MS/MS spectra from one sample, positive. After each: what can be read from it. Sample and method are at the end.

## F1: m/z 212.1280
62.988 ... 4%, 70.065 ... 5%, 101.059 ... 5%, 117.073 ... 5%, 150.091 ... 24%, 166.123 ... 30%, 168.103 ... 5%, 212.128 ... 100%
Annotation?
Ion formula C11H18NO3+; adduct and structure open. Retention time: 2.0 min.
Annotated peaks: 212.128 C11H18NO3+ precursor | 168.103 C9H14NO2+ (C2H4O lost) | 166.123 C10H16NO+ (CH2O2 lost) | 150.091 C9H12NO+ (C2H6O2 lost) | 101.059 C5H9O2+ (C6H9NO lost) | 70.065 C4H8N+ (C7H10O3 lost)

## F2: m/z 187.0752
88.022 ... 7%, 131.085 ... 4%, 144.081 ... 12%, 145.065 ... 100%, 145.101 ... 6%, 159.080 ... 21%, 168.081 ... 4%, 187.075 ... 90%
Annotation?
Ion formula C12H11O2+; adduct and structure open. Retention time: 3.3 min.
Annotated peaks: 187.075 C12H11O2+ precursor | 159.080 C11H11O+ (CO lost) | 145.065 C10H9O+ (C2H2O lost) | 131.085 C10H11+ (C2O2 lost)

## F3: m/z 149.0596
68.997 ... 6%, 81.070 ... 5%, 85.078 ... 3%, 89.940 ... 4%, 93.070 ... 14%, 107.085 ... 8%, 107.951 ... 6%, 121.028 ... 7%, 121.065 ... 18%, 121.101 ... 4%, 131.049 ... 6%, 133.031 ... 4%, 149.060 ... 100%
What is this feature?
Ion formula C9H9O2+; adduct and structure open. Retention time: 3.6 min.
Annotated peaks: 149.060 C9H9O2+ precursor | 131.049 C9H7O+ (H2O lost) | 121.065 C8H9O+ (CO lost) | 121.028 C7H5O2+ (C2H4 lost) | 93.070 C7H9+ (C2O2 lost) | 68.997 C3HO2+ (C6H8 lost)

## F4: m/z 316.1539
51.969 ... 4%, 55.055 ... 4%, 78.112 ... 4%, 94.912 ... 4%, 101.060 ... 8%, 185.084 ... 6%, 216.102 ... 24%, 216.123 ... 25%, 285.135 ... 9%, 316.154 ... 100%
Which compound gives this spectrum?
Ion formula C18H22NO4+; adduct and structure open. Retention time: 1.4 min.
Annotated peaks: 316.154 C18H22NO4+ precursor | 285.135 C17H19NO3+• | 216.123 C10H18NO4+ (C8H4 lost) | 216.102 C13H14NO2+ (C5H8O2 lost) | 185.084 C12H11NO+• | 101.060 C5H9O2+ | 55.055 C4H7+

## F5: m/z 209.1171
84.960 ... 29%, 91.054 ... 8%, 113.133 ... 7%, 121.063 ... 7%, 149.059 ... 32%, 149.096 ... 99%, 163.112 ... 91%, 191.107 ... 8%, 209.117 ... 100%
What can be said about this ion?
Ion formula C12H17O3+; adduct and structure open. Retention time: 3.7 min.
Annotated peaks: 209.117 C12H17O3+ precursor | 191.107 C12H15O2+ (H2O lost) | 163.112 C11H15O+ (CH2O2 lost) | 149.096 C10H13O+ (C2H4O2 lost) | 149.059 C9H9O2+ (C3H8O lost) | 91.054 C7H7+ (C5H10O3 lost)

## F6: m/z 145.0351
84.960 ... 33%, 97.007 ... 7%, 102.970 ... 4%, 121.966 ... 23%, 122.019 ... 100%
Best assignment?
Unassigned. Retention time: 2.1 min.

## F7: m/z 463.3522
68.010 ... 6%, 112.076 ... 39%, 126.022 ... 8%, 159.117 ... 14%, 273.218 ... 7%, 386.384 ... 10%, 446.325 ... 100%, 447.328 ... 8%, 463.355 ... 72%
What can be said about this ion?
Tentative composition C27H47N2O4+. Retention time: 3.7 min.
Annotated peaks: 463.355 C27H47N2O4+ precursor | 446.325 C27H44NO4+ (NH3 lost) | 273.218 C14H29N2O3+ (C13H18O lost) | 159.117 C12H15+ | 112.076 C6H10NO+

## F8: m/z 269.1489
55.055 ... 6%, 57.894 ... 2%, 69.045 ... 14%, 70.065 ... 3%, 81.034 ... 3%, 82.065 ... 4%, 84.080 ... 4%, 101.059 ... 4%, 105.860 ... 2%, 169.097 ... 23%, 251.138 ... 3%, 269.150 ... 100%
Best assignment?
Tentative composition C13H21N2O4+. Another ion of the same compound would help confirm this. Retention time: 0.6 min.
Annotated peaks: 269.150 C13H21N2O4+ precursor | 251.138 C13H19N2O3+ (H2O lost) | 169.097 C8H13N2O2+ (C5H8O2 lost) | 101.059 C5H9O2+ (C8H12N2O2 lost) | 84.080 C5H10N+ (C8H11NO4 lost) | 82.065 C5H8N+ (C8H13NO4 lost) | 81.034 C5H5O+ (C8H16N2O3 lost) | 70.065 C4H8N+ (C9H13NO4 lost) | 69.045 C3H5N2+ | 55.055 C4H7+

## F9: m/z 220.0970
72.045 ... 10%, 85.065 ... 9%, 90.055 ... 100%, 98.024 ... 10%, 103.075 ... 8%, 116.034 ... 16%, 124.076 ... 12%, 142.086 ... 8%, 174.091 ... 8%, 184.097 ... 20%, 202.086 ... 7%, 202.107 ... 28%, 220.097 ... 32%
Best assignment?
Tentative composition C12H14NO3+. Retention time: 0.5 min.
Annotated peaks: 220.097 C12H14NO3+ precursor | 202.086 C12H12NO2+ (H2O lost) | 174.091 C11H12NO+ (CH2O2 lost) | 124.076 C7H10NO+ (C5H4O2 lost) | 116.034 C4H6NO3+ (C8H8 lost) | 98.024 C4H4NO2+ (C8H10O lost) | 90.055 C3H8NO2+ (C9H6O lost) | 85.065 C5H9O+ (C7H5NO2 lost) | 72.045 C3H6NO+ (C9H8O2 lost)

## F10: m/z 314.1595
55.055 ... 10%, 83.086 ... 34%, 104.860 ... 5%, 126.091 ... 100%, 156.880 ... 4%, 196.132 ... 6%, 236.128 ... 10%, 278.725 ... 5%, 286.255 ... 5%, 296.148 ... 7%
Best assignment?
Ion formula C15H24NO6+; adduct and structure open. Likely class: Carboxylic acids and derivatives. Retention time: 3.3 min.
Annotated peaks: 236.128 C13H18NO3+ (C2H6O3 lost) | 196.132 C11H18NO2+ (C4H6O4 lost) | 126.091 C7H12NO+ (C8H12O5 lost) | 83.086 C6H11+ | 55.055 C4H7+

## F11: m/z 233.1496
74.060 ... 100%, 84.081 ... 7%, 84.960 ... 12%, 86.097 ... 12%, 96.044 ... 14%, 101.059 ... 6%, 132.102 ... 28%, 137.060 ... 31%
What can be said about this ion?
Likely formula C10H20N2O4 ([M+H]+, ion C10H21N2O4+). Retention time: 0.6 min.
Annotated peaks: 137.060 C8H9O2+ (C2H12N2O2 lost) | 132.102 C6H14NO2+ (C4H7NO2 lost) | 101.059 C5H9O2+ (C5H12N2O2 lost) | 96.044 C5H6NO+ (C5H15NO3 lost) | 86.097 C5H12N+ (C5H9NO4 lost) | 84.081 C5H10N+ (C5H11NO4 lost) | 74.060 C3H8NO+ (C7H13NO3 lost)

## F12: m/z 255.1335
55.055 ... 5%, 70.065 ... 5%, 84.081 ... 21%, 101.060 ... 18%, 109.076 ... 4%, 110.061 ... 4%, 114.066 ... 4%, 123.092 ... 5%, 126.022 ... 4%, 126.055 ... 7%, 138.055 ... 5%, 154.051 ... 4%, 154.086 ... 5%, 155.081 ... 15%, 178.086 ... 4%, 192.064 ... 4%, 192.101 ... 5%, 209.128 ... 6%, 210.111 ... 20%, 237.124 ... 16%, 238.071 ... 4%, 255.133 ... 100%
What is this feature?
Ion formula C12H19N2O4+; adduct and structure open. Likely class: Carboxylic acids and derivatives. Retention time: 0.5 min.
Ranked candidates for C12H18N2O4 [M+H]+: 0.17 Pyridosine, Cc1cc(=O)c(O)cn1CCCCC(N)C(=O)O | 0.83 none of these
Annotated peaks: 255.133 C12H19N2O4+ precursor | 237.124 C12H17N2O3+ (H2O lost) | 209.128 C11H17N2O2+ (CH2O2 lost) | 192.101 C11H14NO2+ (CH5NO2 lost) | 178.086 C10H12NO2+ (C2H7NO2 lost) | 155.081 C7H11N2O2+ (C5H8O2 lost) | 154.086 C8H12NO2+ (C4H7NO2 lost) | 138.055 C7H8NO2+ (C5H11NO2 lost) | 126.055 C6H8NO2+ (C6H11NO2 lost) | 123.092 C7H11N2+ (C5H8O4 lost) | 110.061 C6H8NO+ (C6H11NO3 lost) | 109.076 C6H9N2+ (C6H10O4 lost) | 101.060 C5H9O2+ (C7H10N2O2 lost) | 84.081 C5H10N+ (C7H9NO4 lost) | 70.065 C4H8N+ (C8H11NO4 lost) | 55.055 C4H7+

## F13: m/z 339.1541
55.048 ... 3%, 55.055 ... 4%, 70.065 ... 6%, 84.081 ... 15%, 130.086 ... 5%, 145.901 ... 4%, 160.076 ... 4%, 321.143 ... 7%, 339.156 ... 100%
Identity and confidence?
Tentative composition C16H23N2O6+. Retention time: 0.5 min.
Ranked candidates for C16H22N2O6 [M+H]+: 0.38 Nicotine glucuronide, CN1CCCC1c1ccc[n+](C2OC(C(=O)[O-])C(O)C(O)C2O)c1 | 0.05 Desoxyfructo-serotonin, O=C(CNCCc1c[nH]c2ccc(O)cc12)C(O)C(O)C(O)CO | 0.57 none of these
Annotated peaks: 339.156 C16H23N2O6+ precursor | 321.143 C16H21N2O5+ (H2O lost) | 160.076 C10H10NO+ (C6H13NO5 lost) | 130.086 C6H12NO2+ | 84.081 C5H10N+ | 70.065 C4H8N+ | 55.055 C4H7+

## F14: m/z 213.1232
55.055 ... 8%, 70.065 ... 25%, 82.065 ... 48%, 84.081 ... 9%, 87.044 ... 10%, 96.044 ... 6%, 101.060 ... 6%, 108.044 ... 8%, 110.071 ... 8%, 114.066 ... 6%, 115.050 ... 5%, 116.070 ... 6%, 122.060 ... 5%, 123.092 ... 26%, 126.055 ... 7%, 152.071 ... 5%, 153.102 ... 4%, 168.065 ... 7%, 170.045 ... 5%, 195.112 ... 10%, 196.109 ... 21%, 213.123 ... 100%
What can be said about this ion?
Tentative composition C10H17N2O3+. Retention time: 0.3 min.
Annotated peaks: 213.123 C10H17N2O3+ precursor | 195.112 C10H15N2O2+ (H2O lost) | 168.065 C8H10NO3+ (C2H7N lost) | 153.102 C8H13N2O+ (C2H4O2 lost) | 152.071 C8H10NO2+ (C2H7NO lost) | 126.055 C6H8NO2+ (C4H9NO lost) | 123.092 C7H11N2+ (C3H6O3 lost) | 122.060 C7H8NO+ (C3H9NO2 lost) | 116.070 C5H10NO2+ (C5H7NO lost) | 115.050 C4H7N2O2+ (C6H10O lost) | 108.044 C6H6NO+ (C4H11NO2 lost) | 101.060 C5H9O2+ (C5H8N2O lost) | 96.044 C5H6NO+ (C5H11NO2 lost) | 87.044 C4H7O2+ (C6H10N2O lost) | 84.081 C5H10N+ (C5H7NO3 lost) | 82.065 C5H8N+ (C5H9NO3 lost) | 70.065 C4H8N+ (C6H9NO3 lost) | 55.055 C4H7+ (C6H10N2O3 lost)

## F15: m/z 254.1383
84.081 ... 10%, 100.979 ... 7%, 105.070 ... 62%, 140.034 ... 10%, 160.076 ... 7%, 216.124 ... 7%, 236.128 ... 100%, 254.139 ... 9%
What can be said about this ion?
Likely formula C13H19NO4 ([M+H]+, ion C13H20NO4+). Likely class: Benzene and substituted derivatives. Retention time: 0.8 min.
Annotated peaks: 254.139 C13H20NO4+ precursor | 236.128 C13H18NO3+ (H2O lost) | 160.076 C10H10NO+ (C3H10O3 lost) | 140.034 C6H6NO3+ (C7H14O lost) | 105.070 C8H9+ (C5H11NO4 lost) | 84.081 C5H10N+ (C8H10O4 lost)

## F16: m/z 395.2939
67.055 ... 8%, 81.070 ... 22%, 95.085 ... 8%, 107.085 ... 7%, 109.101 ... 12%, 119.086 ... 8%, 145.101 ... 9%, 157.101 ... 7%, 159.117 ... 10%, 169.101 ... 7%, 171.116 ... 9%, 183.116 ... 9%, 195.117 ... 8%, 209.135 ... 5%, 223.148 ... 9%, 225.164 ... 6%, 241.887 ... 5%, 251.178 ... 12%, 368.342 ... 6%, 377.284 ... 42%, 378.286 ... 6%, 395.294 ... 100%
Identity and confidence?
Ion formula C27H39O2+; adduct and structure open. Likely class: Steroids and steroid derivatives. Retention time: 3.4 min.
Ranked candidates for C27H42O4 [M+H-2H2O]+: 0.17 Cryptogenin, CC(CO)CCC(=O)C(C)C1C(=O)CC2C3CC=C4CC(O)CCC4(C)C3CCC21C | 0.03 CC(CO)CCC(=O)C(C)C1CCC2C3CC=C4CC(O)CCC4(C)C3CC(=O)C12C | 0.80 none of these
Annotated peaks: 395.294 C27H39O2+ precursor | 377.284 C27H37O+ (H2O lost) | 251.178 C19H23+ (C8H16O2 lost) | 225.164 C17H21+ (C10H18O2 lost) | 223.148 C17H19+ (C10H20O2 lost) | 195.117 C15H15+ | 183.116 C14H15+ | 171.116 C13H15+ | 169.101 C13H13+ | 159.117 C12H15+ | 157.101 C12H13+ | 145.101 C11H13+ | 119.086 C9H11+ | 109.101 C8H13+ | 107.085 C8H11+ | 95.085 C7H11+ | 81.070 C6H9+ | 67.055 C5H7+

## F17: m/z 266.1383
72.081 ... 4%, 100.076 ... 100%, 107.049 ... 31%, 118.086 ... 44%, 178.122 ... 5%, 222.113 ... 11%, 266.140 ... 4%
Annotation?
Ion formula C14H20NO4+; adduct and structure open. Retention time: 2.8 min.
Annotated peaks: 266.140 C14H20NO4+ precursor | 222.113 C12H16NO3+ (C2H4O lost) | 178.122 C11H16NO+ (C3H4O3 lost) | 118.086 C5H12NO2+ (C9H8O2 lost) | 107.049 C7H7O+ (C7H13NO3 lost) | 100.076 C5H10NO+ (C9H10O3 lost) | 72.081 C4H10N+ (C10H10O4 lost)

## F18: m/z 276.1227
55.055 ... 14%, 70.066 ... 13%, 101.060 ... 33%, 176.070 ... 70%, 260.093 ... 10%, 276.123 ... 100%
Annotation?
Ion formula C15H18NO4+; adduct and structure open. Retention time: 2.4 min.
Annotated peaks: 276.123 C15H18NO4+ precursor | 176.070 C10H10NO2+ (C5H8O2 lost) | 101.060 C5H9O2+ (C10H9NO2 lost) | 70.066 C4H8N+ | 55.055 C4H7+

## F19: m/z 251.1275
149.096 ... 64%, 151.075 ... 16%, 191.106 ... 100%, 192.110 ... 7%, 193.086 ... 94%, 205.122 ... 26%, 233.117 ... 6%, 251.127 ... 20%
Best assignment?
Likely formula C14H18O4 ([M+H]+, ion C14H19O4+). Retention time: 3.2 min.
Annotated peaks: 251.127 C14H19O4+ precursor | 233.117 C14H17O3+ (H2O lost) | 205.122 C13H17O2+ (CH2O2 lost) | 193.086 C11H13O3+ (C3H6O lost) | 191.106 C12H15O2+ (C2H4O2 lost) | 151.075 C9H11O2+ (C5H8O2 lost) | 149.096 C10H13O+ (C4H6O3 lost)

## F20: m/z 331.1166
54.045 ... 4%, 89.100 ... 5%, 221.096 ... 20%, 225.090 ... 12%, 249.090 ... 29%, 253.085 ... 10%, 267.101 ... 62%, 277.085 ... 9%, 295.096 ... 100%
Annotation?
Likely formula C18H18O6 ([M+H]+, ion C18H19O6+). Retention time: 3.4 min.
Ranked candidates for C18H18O6 [M+H]+: 0.26 O=C(O)CCc1ccc(O)c(-c2cc(CCC(=O)O)ccc2O)c1 | 0.08 O=C(O)CCc1ccc(Oc2cc(CCC(=O)O)ccc2O)cc1 | 0.66 none of these
Annotated peaks: 295.096 C18H15O4+ (2 H2O lost) | 277.085 C18H13O3+ (3 H2O lost) | 267.101 C17H15O3+ (CH2O2 + H2O lost) | 253.085 C16H13O3+ (C2H6O3 lost) | 249.090 C17H13O2+ (CH6O4 lost) | 221.096 C16H13O+ (C2H6O5 lost)

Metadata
Sample origin: Rattus
Acquired on: Q Exactive
Preparation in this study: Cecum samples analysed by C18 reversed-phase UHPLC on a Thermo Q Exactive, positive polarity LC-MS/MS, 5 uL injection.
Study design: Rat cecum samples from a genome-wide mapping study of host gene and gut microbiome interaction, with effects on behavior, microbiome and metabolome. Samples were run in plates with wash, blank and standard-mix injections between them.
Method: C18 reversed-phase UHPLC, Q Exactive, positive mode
Material: cecum
Dataset: SEED - Rat Cecum
Tags: SEED, CMI, rat, cecum
